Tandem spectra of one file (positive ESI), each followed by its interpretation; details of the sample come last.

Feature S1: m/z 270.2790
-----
57.071 : 19% = C4H9+
71.086 : 21% = C5H11+ (loss of C12H25NO)
110.986 : 3%
158.154 : 39% = C9H20NO+ (loss of C8H16)
186.837 : 4%
270.279 : 100% = precursor
-----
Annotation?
Likely formula C17H35NO ([M+H]+, ion C17H36NO+). Retention time: 10.8 min.
Possible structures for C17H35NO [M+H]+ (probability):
- N,N-bis(2-ethylhexyl)formamide, CCCCC(CC)CN(C=O)CC(CC)CCCC, p=0.18
- N,N-dioctylformamide, CCCCCCCCN(C=O)CCCCCCCC, p=0.06
- N-octylnonanamide, CCCCCCCCNC(=O)CCCCCCCC, p=0.04
- not listed, p=0.72

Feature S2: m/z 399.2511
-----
55.055 : 12% = C4H7+
57.070 : 73% = C4H9+
59.050 : 4% = C3H7O+
73.029 : 5% = C3H5O2+
83.086 : 24% = C6H11+
98.984 : 19% = H4O4P+
101.096 : 41% = C6H13O+
143.010 : 18% = C2H8O5P+
162.949 : 5%
199.073 : 100% = C6H16O5P+
299.160 : 44%
-----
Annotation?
[M+H]+ of C18H39O7P: Tri(butoxyethyl)phosphate, CCCCOCCOP(=O)(OCCOCCCC)OCCOCCCC, or an isomer much like it. Class: Organic phosphoric acids and derivatives. Retention time: 11.0 min.
Possible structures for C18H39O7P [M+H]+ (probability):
- Tri(butoxyethyl)phosphate, CCCCOCCOP(=O)(OCCOCCCC)OCCOCCCC, p=0.48
- not listed, p=0.52

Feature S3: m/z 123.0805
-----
55.935 : 1%
67.055 : 4% = C5H7+ (loss of C3H4O)
72.937 : 5%
78.049 : 1%
81.070 : 6% = C6H9+ (loss of C2H2O)
82.989 : 1%
90.948 : 3%
95.086 : 5% = C7H11+ (loss of CO)
107.073 : 3%
113.964 : 1%
123.080 : 100% = precursor
-----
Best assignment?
Ion formula C8H11O+; adduct and structure open. Retention time: 11.3 min.
Possible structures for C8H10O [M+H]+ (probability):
- 1,2,3,5-tetrahydropentalen-2-ol, OC1CC2=CCC=C2C1, p=0.12
- spiro[bicyclo[2.2.1]hept-2-ene-7,2'-oxirane], C1=CC2CCC1C21CO1, p=0.06
- 4-ethenylhexa-3,5-dien-2-one, C=CC(C=C)=CC(C)=O, p=0.04
- not listed, p=0.78

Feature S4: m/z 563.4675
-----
111.044 : 5% = C6H7O2+
153.055 : 14% = C8H9O3+
181.050 : 5% = C9H9O4+
191.105 : 4%
209.117 : 100% = C12H17O3+
210.121 : 5%
237.112 : 73% = C13H17O4+
293.176 : 4% = C17H25O4+
507.401 : 5%
508.736 : 4%
-----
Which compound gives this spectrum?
Likely formula C35H62O5 ([M+H]+, ion C35H63O5+). Retention time: 11.9 min.

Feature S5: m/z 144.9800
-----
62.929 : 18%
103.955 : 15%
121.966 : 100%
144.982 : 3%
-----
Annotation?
No confident match or formula. Retention time: 11.9 min.

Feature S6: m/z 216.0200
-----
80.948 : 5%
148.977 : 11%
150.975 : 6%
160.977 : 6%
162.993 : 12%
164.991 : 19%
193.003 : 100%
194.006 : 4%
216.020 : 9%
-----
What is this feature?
Not annotated. Retention time: 13.8 min.

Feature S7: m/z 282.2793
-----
55.055 : 7% = C4H7+
57.070 : 14% = C4H9+
60.045 : 24% = C2H6NO+
64.978 : 1%
69.045 : 2%
69.070 : 25% = C5H9+
71.086 : 10% = C5H11+
72.081 : 2%
81.070 : 1%
83.086 : 27% = C6H11+ (loss of C12H25NO)
85.101 : 7% = C6H13+ (loss of C12H23NO)
90.977 : 5%
95.085 : 2% = C7H11+ (loss of C11H25NO)
97.101 : 21% = C7H13+ (loss of C11H23NO)
111.117 : 10% = C8H15+ (loss of C10H21NO)
125.132 : 5% = C9H17+ (loss of C9H19NO)
151.868 : 1%
153.163 : 1%
171.157 : 1%
184.206 : 5% = C12H26N+ (loss of C6H10O)
192.238 : 1%
219.019 : 2%
231.899 : 5%
233.035 : 2%
236.879 : 2%
240.268 : 42% = C16H34N+ (loss of C2H2O)
241.272 : 4%
241.884 : 1%
242.035 : 2%
259.893 : 1%
263.248 : 2%
268.028 : 1%
282.279 : 100% = precursor
-----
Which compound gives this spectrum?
Ion formula C18H36NO+; adduct and structure open. Retention time: 13.8 min.
Possible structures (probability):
- N-[(E)-hexadec-2-enyl]acetamide, CCCCCCCCCCCCCC=CCNC(C)=O as [M+H]+, p=0.30
- N-[(2S,3R)-3-hydroxyhexadecan-2-yl]acetamide, CCCCCCCCCCCCCC(O)C(C)NC(C)=O as [M+H-H2O]+, p=0.08
- not listed, p=0.62

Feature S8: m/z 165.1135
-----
59.061 : 3%
66.034 : 5% = C4H4N+ (loss of C4H9N3)
72.937 : 2%
83.060 : 26% = C4H7N2+ (loss of C4H6N2)
83.930 : 3%
107.060 : 86% = C6H7N2+ (loss of C2H6N2)
108.064 : 3%
113.964 : 5%
114.965 : 2%
115.964 : 26%
116.972 : 8%
123.092 : 3%
124.087 : 49% = C6H10N3+ (loss of C2H3N)
125.071 : 6%
125.082 : 28% = C5H9N4+ (loss of C3H4)
133.975 : 7%
142.967 : 40%
147.091 : 2%
148.087 : 100% = C8H10N3+ (loss of NH3)
149.071 : 4%
149.082 : 6% = C7H9N4+ (loss of CH4)
149.091 : 5%
165.114 : 62% = precursor
-----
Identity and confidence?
Ion formula C8H13N4+; adduct and structure open. Retention time: 13.8 min.

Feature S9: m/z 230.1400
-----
57.070 : 2% = C4H9+ (loss of C8H7N5)
58.066 : 23% = C3H8N+ (loss of C9H8N4)
62.060 : 3%
71.086 : 1% = C5H11+ (loss of C7H5N5)
82.065 : 2% = C5H8N+ (loss of C7H8N4)
107.060 : 2% = C6H7N2+ (loss of C6H9N3)
124.087 : 6% = C6H10N3+ (loss of C6H6N2)
148.087 : 15% = C8H10N3+ (loss of C4H6N2)
148.977 : 2%
149.071 : 2%
149.082 : 3% = C7H9N4+ (loss of C5H7N)
171.993 : 1%
172.087 : 2% = C10H10N3+ (loss of C2H6N2)
189.113 : 10% = C10H13N4+ (loss of C2H3N)
190.097 : 1%
212.237 : 3%
213.114 : 7% = C12H13N4+ (loss of NH3)
230.140 : 100% = precursor
-----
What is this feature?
Ion formula C12H16N5+; adduct and structure open. Class: Diazines. Retention time: 13.9 min.

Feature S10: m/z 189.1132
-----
66.034 : 1% = C4H4N+ (loss of C6H9N3)
106.904 : 1%
107.060 : 7% = C6H7N2+ (loss of C4H6N2)
108.056 : 2% = C5H6N3+ (loss of C5H7N)
120.081 : 2% = C8H10N+ (loss of C2H3N3)
121.966 : 1%
123.964 : 1%
125.071 : 1%
138.993 : 4%
147.091 : 1% = C9H11N2+ (loss of CH2N2)
148.087 : 13% = C8H10N3+ (loss of C2H3N)
149.071 : 2%
149.082 : 4% = C7H9N4+ (loss of C3H4)
156.970 : 1%
161.108 : 1%
165.986 : 1%
167.056 : 1%
172.087 : 7% = C10H10N3+ (loss of NH3)
173.082 : 4% = C9H9N4+ (loss of CH4)
189.114 : 100% = precursor
-----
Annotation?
Ion formula C10H13N4+; adduct and structure open. May be an in-source fragment. Retention time: 13.9 min.

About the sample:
Acquired on: Q Exactive
Study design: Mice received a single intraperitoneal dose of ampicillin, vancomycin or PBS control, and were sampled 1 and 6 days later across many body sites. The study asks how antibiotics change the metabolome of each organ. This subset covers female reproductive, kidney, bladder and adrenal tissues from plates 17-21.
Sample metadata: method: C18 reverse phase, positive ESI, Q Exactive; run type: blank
Data set: ABX 3D Mouse Plates 17-21
Keywords: Antibiotics, mouse models
